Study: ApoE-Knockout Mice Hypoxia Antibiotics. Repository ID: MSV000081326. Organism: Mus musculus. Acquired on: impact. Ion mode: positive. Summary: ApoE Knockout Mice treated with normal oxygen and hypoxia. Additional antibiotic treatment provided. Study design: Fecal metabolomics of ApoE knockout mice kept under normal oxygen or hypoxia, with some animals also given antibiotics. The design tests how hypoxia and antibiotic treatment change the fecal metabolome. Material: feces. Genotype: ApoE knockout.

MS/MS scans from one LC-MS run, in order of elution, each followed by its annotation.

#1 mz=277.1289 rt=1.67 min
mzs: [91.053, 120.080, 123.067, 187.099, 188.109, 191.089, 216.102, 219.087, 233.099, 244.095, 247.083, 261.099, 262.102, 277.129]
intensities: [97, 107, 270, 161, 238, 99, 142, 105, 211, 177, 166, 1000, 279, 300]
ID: Level 3: C13H16N4O3 | [M+H]+ | 3-Desmethyltrimethoprim or isomer | COc1cc(Cc2cnc(N)nc2N)cc(O)c1OC Could also be 4-Desmethyltrimethoprim (COc1cc(Cc2cnc(N)nc2N)cc(OC)c1O).
Peak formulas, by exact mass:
123.067 C5H7N4+
187.099 C10H11N4+ (C3H6O3 lost)
219.087 C10H11N4O2+ (C3H6O lost)
244.095 C12H12N4O2+•
247.083 C11H11N4O3+ (C2H6 lost)
261.099 C12H13N4O3+ (CH4 lost)
277.129 precursor

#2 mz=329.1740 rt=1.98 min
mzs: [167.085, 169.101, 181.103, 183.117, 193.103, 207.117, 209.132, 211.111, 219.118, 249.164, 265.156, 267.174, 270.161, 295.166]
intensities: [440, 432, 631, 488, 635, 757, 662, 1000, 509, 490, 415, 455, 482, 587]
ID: Ion formula C20H25O4+; adduct and structure open. Estimated probability 0.99.
Peak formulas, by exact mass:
167.085 C13H11+
169.101 C13H13+
183.117 C14H15+
193.103 C15H13+
207.117 C16H15+
209.132 C16H17+
211.111 C15H15O+
219.118 C17H15+
249.164 C19H21+ (CH4O4 lost)
267.174 C19H23O+ (CH2O3 lost)
270.161 C18H22O2+•

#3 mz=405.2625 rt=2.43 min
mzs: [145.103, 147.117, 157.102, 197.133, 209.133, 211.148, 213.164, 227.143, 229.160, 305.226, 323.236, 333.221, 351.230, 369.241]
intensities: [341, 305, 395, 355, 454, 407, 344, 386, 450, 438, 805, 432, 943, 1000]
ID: C24H37O5+; most likely C24H36O5 as [M+H]+. No structure assigned. Class: Steroids and steroid derivatives. Estimated probability 0.89.
Peak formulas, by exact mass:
147.117 C11H15+
157.102 C12H13+
197.133 C15H17+
209.133 C16H17+
211.148 C16H19+
213.164 C16H21+
227.143 C16H19O+
229.160 C16H21O+
305.226 C23H29+
323.236 C23H31O+ (CH6O4 lost)
333.221 C24H29O+ (H8O4 lost)
351.230 C24H31O2+ (3 H2O lost)
369.241 C24H33O3+ (2 H2O lost)
Possible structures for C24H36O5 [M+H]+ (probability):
7beta-hydroxy-3,12-dioxo-5beta-cholan-24-oate, CC(CCC(=O)O)C1CCC2C3C(O)CC4CC(=O)CCC4(C)C3CC(=O)C12C (0.10)
other (0.90)

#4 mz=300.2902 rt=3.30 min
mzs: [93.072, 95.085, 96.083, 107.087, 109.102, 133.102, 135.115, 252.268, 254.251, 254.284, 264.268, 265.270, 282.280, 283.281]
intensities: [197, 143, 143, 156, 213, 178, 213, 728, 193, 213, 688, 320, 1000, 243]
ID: Level 3: C18H37NO2 | [M+H]+ | SPB 18:1;O2 or isomer.
Peak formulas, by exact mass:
95.085 C7H11+
107.087 C8H11+
109.102 C8H13+
252.268 C17H34N+ (CH4O2 lost)
254.284 C17H36N+ (CH2O2 lost)
264.268 C18H34N+ (2 H2O lost)
282.280 C18H36NO+ (H2O lost)

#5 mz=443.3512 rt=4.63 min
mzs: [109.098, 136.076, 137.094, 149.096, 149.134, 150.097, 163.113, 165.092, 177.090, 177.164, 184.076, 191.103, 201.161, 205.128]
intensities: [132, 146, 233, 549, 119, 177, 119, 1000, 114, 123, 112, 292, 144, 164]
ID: Ion formula C29H47O3+; adduct and structure open. Estimated probability 0.93.
Peak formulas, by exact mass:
149.096 C10H13O+
149.134 C11H17+
163.113 C11H15O+
165.092 C10H13O2+
177.090 C11H13O2+
177.164 C13H21+

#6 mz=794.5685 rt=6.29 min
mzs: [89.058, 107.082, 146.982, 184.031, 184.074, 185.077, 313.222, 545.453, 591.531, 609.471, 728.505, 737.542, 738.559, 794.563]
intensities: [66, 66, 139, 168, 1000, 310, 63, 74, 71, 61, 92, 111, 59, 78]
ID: Tentative composition C45H81NO8P+.
Peak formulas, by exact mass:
184.074 C5H15NO4P+
728.505 C43H71NO6P+ (C2H10O2 lost)
737.542 C42H76NO7P+•
794.563 precursor
